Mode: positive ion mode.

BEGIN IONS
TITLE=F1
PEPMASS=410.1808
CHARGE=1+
393.1558 100 C20H25O8+ (loss of NH3)
392.1740 36
392.1337 22
378.1607 33
378.1114 30
375.1440 99 C20H23O7+ (loss of H2O + NH3)
361.1318 27
357.1334 45 C20H21O6+ (loss of 2 H2O + NH3)
347.1498 47 C19H23O6+ (loss of CH5NO2)
346.1312 21
333.1364 21
332.1150 24 C17H18NO6+ (loss of C3H10O2)
329.1386 54 C19H21O5+ (loss of CH7NO3)
315.1235 32 C18H19O5+ (loss of C2H9NO3)
311.1280 27 C19H19O4+ (loss of CH9NO4)
301.1442 22 C18H21O4+
287.1286 24 C17H19O4+
269.1178 27 C17H17O3+
END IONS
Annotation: Ion formula C20H28NO8+; adduct and structure open. Estimated probability 0.97. Eluted at 294 s.

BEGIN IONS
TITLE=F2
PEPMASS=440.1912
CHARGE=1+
423.1727 72
405.1553 100 C21H25O8+ (loss of H2O + NH3)
405.1158 37
391.1455 40
387.1438 56 C21H23O7+ (loss of 2 H2O + NH3)
377.1636 44
377.1156 25
373.1302 40 C20H21O7+ (loss of CH9NO2)
359.1497 55 C20H23O6+ (loss of CH7NO3)
359.1118 25
345.1345 47 C19H21O6+ (loss of C2H9NO3)
341.1389 38 C20H21O5+ (loss of CH9NO4)
327.1232 44 C19H19O5+
313.1437 29 C19H21O4+
313.1074 24 C18H17O5+
299.1282 35 C18H19O4+
281.1173 28 C18H17O3+
257.1178 25 C16H17O3+
END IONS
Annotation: Ion C21H30NO9+, likely [M+NH4]+ of C21H26O9; structure open. Estimated probability 0.93. Eluted at 295 s.

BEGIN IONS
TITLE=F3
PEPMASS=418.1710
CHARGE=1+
383.1335 100 C18H23O9+ (loss of H2O + NH3)
369.1169 57
365.1221 57
355.1390 57 C17H23O8+ (loss of CH5NO2)
351.1073 73 C17H19O8+ (loss of CH9NO2)
341.1225 47
337.1285 67 C17H21O7+ (loss of CH7NO3)
333.0966 40 C17H17O7+ (loss of CH11NO3)
323.1122 97 C16H19O7+ (loss of C2H9NO3)
319.1176 41 C17H19O6+ (loss of CH9NO4)
305.1021 84 C16H17O6+
291.0865 49 C15H15O6+
277.1070 61 C15H17O5+
263.0914 48
259.0966 43 C15H15O4+
245.0808 43
231.1014 40
217.0859 39 C13H13O3+
END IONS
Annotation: Ion C18H28NO10+, likely [M+NH4]+ of C18H24O10; structure open. Estimated probability 0.94. Eluted at 295 s.

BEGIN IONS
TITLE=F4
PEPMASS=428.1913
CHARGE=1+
411.1724 49
393.1552 100 C20H25O8+ (loss of H2O + NH3)
393.1161 46
379.1409 41 C19H23O8+ (loss of CH7NO)
375.1443 63 C20H23O7+ (loss of 2 H2O + NH3)
365.1606 47 C19H25O7+ (loss of CH5NO2)
365.1225 34
361.1287 39 C19H21O7+ (loss of CH9NO2)
347.1497 63 C19H23O6+ (loss of CH7NO3)
347.1123 36 C18H19O7+ (loss of C2H11NO2)
333.1341 53 C18H21O6+ (loss of C2H9NO3)
333.0968 33 C17H17O7+ (loss of C3H13NO2)
329.1389 41 C19H21O5+ (loss of CH9NO4)
319.1184 33 C17H19O6+
315.1232 51 C18H19O5+
287.1283 41 C17H19O4+
273.1126 33
269.1180 31 C17H17O3+
END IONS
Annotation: Ion C20H30NO9+, likely [M+NH4]+ of C20H26O9; structure open. Estimated probability 0.97. Eluted at 296 s.

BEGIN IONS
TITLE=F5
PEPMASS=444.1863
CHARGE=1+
427.1637 38
409.1496 100 C20H25O9+ (loss of H2O + NH3)
395.1349 43 C19H23O9+ (loss of CH7NO)
391.1386 60 C20H23O8+ (loss of 2 H2O + NH3)
381.1548 39 C19H25O8+ (loss of CH5NO2)
377.1231 55 C19H21O8+ (loss of CH9NO2)
363.1442 55 C19H23O7+ (loss of CH7NO3)
359.1126 31 C19H19O7+ (loss of CH11NO3)
349.1289 59 C18H21O7+ (loss of C2H9NO3)
345.1335 36 C19H21O6+ (loss of CH9NO4)
331.1179 55 C18H19O6+
317.1021 31 C17H17O6+
303.1234 39 C17H19O5+
289.1076 29
285.1127 37 C17H17O4+
271.0971 30
257.1174 29
243.1016 30 C15H15O3+
END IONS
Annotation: Ion C20H30NO10+, likely [M+NH4]+ of C20H26O10; structure open. Estimated probability 0.97. Eluted at 297 s.

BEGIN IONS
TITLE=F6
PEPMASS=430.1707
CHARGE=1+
413.1398 53
395.1716 49
395.1334 100 C19H23O9+ (loss of H2O + NH3)
381.1154 63
377.1607 48
377.1223 57
367.1387 60 C18H23O8+ (loss of CH5NO2)
363.1074 61 C18H19O8+ (loss of CH9NO2)
349.1280 67 C18H21O7+ (loss of CH7NO3)
335.1127 86 C17H19O7+ (loss of C2H9NO3)
321.1334 38 C17H21O6+
317.1387 39 C18H21O5+
317.1019 55 C17H17O6+
307.1180 37 C16H19O6+
303.1229 42 C17H19O5+
289.1073 56 C16H17O5+
271.0968 38 C16H15O4+
243.1019 37
END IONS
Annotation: Ion C19H28NO10+, likely [M+NH4]+ of C19H24O10; structure open. Estimated probability 0.97. Eluted at 296 s.

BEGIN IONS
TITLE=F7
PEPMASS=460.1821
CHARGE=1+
425.1407 88
411.1289 55 C19H23O10+ (loss of CH7NO)
407.1277 80
397.1512 60 C19H25O9+ (loss of CH5NO2)
393.1153 85
379.1387 78 C19H23O8+ (loss of CH7NO3)
375.1035 47
365.1235 100 C18H21O8+ (loss of C2H9NO3)
361.1285 40 C19H21O7+ (loss of CH9NO4)
351.1077 45 C17H19O8+
347.1125 70 C18H19O7+
333.0970 49 C17H17O7+
319.1178 64 C17H19O6+
305.1025 53
301.1078 48 C17H17O5+
287.0920 50
259.0967 45
231.1019 42 C14H15O3+
END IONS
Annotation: Ion C20H30NO11+, likely [M+NH4]+ of C20H26O11; structure open. Estimated probability 0.95. Eluted at 294 s.

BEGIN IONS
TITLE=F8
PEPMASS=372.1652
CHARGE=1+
355.1376 58
337.1646 25
337.1280 100 C17H21O7+ (loss of H2O + NH3)
323.1123 42 C16H19O7+ (loss of CH7NO)
319.1545 26
319.1174 42 C17H19O6+ (loss of 2 H2O + NH3)
309.1333 52 C16H21O6+ (loss of CH5NO2)
305.1021 33 C16H17O6+ (loss of CH9NO2)
295.1180 29 C15H19O6+ (loss of C2H7NO2)
291.1228 49 C16H19O5+ (loss of CH7NO3)
277.1072 49 C15H17O5+ (loss of C2H9NO3)
263.1279 23 C15H19O4+
259.0966 31 C15H15O4+
249.1122 29 C14H17O4+
245.1173 24 C15H17O3+
231.1015 36 C14H15O3+
217.0862 24
203.1065 24 C13H15O2+
END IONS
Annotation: Ion C17H26NO8+, likely [M+NH4]+ of C17H22O8; structure open. Estimated probability 0.98. Eluted at 295 s.

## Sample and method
Source given for the study: environmental samples
Acquired on: Q Exactive
Preparation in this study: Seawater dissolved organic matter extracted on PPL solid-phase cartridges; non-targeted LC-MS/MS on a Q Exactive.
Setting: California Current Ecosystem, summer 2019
Extract: PPL solid-phase extraction
Material: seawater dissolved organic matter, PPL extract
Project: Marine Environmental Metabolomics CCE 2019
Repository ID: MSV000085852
